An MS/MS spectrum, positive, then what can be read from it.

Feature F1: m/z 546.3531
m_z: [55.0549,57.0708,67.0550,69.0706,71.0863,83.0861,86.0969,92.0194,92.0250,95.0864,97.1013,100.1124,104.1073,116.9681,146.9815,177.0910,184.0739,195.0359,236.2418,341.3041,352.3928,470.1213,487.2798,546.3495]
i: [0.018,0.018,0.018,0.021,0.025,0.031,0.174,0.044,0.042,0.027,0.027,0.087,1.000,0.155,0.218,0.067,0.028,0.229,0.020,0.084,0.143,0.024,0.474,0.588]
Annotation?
Tentative: LPC 18:0 (C26H54NO7P, [M+Na]+). The spectrum gives chain length, not branching or attachment site. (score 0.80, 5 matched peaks). RT 5.8 min.
Peak assignments: 86.0969: C5H12N+; 95.0864: C7H11+; 104.1073: C5H14NO+; 146.9815: C2H5NaO4P+; 487.2798: C23H45NaO7P+ loss of C3H9N; 546.3495: C26H54NNaO7P+ (precursor)

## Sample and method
Organism: Homo sapiens
MS platform: Q-Exactive MS
Study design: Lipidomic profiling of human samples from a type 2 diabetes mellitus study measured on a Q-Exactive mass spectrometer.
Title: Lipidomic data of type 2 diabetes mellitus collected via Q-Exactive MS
